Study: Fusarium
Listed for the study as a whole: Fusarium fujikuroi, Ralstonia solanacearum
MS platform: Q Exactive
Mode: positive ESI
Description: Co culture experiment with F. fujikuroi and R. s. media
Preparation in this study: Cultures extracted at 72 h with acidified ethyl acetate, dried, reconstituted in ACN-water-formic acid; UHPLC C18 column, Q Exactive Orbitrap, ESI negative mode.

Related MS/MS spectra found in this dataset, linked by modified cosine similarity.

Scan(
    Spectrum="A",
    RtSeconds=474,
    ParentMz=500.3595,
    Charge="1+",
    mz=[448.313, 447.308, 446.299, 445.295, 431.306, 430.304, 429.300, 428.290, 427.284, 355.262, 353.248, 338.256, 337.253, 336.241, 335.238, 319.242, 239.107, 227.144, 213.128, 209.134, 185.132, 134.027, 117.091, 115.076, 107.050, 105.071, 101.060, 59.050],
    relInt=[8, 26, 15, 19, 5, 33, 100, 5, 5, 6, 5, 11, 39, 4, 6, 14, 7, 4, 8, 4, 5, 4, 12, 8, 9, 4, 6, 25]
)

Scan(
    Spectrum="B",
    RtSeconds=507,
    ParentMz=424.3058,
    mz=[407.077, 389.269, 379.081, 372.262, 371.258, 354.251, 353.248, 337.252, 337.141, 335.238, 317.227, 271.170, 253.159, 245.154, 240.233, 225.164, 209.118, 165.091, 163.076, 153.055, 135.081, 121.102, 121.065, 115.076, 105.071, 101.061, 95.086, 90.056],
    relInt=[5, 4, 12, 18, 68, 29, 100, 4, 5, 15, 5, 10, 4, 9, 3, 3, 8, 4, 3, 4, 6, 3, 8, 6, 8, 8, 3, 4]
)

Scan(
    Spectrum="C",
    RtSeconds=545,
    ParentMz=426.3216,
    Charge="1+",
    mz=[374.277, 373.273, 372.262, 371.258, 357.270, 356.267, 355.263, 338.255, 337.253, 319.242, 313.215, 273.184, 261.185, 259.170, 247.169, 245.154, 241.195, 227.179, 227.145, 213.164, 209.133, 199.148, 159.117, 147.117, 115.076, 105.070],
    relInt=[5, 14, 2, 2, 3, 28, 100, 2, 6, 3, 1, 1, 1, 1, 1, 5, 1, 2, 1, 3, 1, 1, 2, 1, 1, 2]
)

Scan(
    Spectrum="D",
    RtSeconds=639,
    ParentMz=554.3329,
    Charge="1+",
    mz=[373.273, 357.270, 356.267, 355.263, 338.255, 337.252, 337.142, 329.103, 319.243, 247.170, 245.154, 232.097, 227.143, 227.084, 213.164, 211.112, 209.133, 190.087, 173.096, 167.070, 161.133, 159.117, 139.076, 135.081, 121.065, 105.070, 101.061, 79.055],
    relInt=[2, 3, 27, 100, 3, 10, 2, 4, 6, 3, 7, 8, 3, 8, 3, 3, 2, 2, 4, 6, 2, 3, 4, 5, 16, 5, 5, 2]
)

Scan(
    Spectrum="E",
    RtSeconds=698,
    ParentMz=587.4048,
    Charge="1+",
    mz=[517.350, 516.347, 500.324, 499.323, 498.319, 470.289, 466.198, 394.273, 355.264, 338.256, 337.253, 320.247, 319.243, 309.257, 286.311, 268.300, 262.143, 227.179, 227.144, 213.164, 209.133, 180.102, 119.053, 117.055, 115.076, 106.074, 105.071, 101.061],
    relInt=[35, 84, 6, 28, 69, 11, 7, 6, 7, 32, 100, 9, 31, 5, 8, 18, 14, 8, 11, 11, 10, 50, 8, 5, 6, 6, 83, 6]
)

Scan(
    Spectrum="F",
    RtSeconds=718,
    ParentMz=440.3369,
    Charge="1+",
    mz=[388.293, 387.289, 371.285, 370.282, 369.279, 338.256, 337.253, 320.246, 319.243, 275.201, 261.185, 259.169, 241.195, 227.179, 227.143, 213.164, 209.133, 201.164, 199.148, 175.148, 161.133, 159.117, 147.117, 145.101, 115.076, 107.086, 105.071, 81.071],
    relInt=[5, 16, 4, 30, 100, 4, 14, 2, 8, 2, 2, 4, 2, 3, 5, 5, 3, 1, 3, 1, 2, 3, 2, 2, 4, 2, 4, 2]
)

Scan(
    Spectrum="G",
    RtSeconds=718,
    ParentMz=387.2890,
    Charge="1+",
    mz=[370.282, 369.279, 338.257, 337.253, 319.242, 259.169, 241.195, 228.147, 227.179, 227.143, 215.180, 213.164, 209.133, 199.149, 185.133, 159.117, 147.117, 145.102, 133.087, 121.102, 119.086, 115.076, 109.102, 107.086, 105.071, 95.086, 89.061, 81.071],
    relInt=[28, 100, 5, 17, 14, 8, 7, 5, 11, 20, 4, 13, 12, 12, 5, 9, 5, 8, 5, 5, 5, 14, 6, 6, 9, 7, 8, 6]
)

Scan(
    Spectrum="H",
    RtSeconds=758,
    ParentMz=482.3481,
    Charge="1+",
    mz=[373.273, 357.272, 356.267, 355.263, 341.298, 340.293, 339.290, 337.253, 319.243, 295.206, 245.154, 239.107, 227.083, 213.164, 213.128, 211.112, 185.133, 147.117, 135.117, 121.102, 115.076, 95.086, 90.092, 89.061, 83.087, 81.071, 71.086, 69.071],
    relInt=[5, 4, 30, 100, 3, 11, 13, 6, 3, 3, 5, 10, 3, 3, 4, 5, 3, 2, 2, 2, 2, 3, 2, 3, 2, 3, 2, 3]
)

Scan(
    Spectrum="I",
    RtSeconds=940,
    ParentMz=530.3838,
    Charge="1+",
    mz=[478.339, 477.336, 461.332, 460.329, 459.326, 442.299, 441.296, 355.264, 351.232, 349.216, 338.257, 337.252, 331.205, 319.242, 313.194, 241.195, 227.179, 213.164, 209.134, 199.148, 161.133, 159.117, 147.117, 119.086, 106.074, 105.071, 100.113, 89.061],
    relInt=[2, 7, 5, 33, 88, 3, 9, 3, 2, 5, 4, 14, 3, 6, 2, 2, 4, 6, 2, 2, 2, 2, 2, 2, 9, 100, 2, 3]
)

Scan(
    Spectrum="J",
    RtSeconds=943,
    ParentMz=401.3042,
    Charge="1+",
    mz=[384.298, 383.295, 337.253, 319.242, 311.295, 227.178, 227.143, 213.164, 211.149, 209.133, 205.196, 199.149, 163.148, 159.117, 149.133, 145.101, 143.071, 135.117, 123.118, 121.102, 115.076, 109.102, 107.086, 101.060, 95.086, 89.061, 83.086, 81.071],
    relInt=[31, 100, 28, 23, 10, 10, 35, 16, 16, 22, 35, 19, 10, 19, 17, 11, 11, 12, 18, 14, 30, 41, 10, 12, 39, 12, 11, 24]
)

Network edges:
F = C +CH2 (14.015)
D = C +C5H4O4 (128.011)
C = B +H2 (2.016)
H = C +C3H4O (56.027)
I = C +C8H8 (104.062)
A = C +C3H6O2 (74.038)
F = G +H7NO2 (53.048)
E = I +C2H3NO (57.021)
J = G +CH2 (14.015)

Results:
C: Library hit: cholic acid; C24H40O5; [M+NH4]+; C(CC(C)C1CCC2C3C(O)CC4CC(O)CCC4(C)C3CC(O)C12C)C(=O)O.
F: Peaks explained: 387.289 C25H39O3+, 369.279 C25H37O2+, 337.253 C24H33O+. [M+NH4]+ of C25H42O5: Cholic Acid, Methyl Ester, COC(=O)CCC(C)C1CCC2C3C(O)CC4CC(O)CCC4(C)C3CC(O)C12C, or an isomer much like it. (p = 0.90)
D: Formula only (level 4): C29H44O9, [M+NH4]+.
B: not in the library; C24H38O5 as [M+NH4]+, related to C by -H2. Reads as two fewer hydrogens (one more ring or double bond).
H: Fragments: 355.263 C24H35O2+, 339.290 C21H39O3+, 239.107 C16H15O2+. Ion C27H48NO6+, likely [M+NH4]+ of C27H44O6; structure open. (p = 0.92)
I: Ion C32H52NO5+, likely [M+NH4]+ of C32H48O5; structure open. Likely class: Steroids and steroid derivatives.
A: Assigned ions: 429.300 C27H41O4+, 337.253 C24H33O+. Ion C27H50NO7+, likely [M+NH4]+ of C27H46O7; structure open. (p = 0.94)
G: The ion is C25H39O3+. Likely class: Steroids and steroid derivatives. Possibly an in-source product of F.
E: Ion C34H55N2O6+, likely [M+NH4]+ of C34H51NO6; structure open.
J: Fragment formulas: 383.295 C26H39O2+, 109.102 C8H13+, 95.086 C7H11+. The ion is C26H41O3+. (p = 1.00)
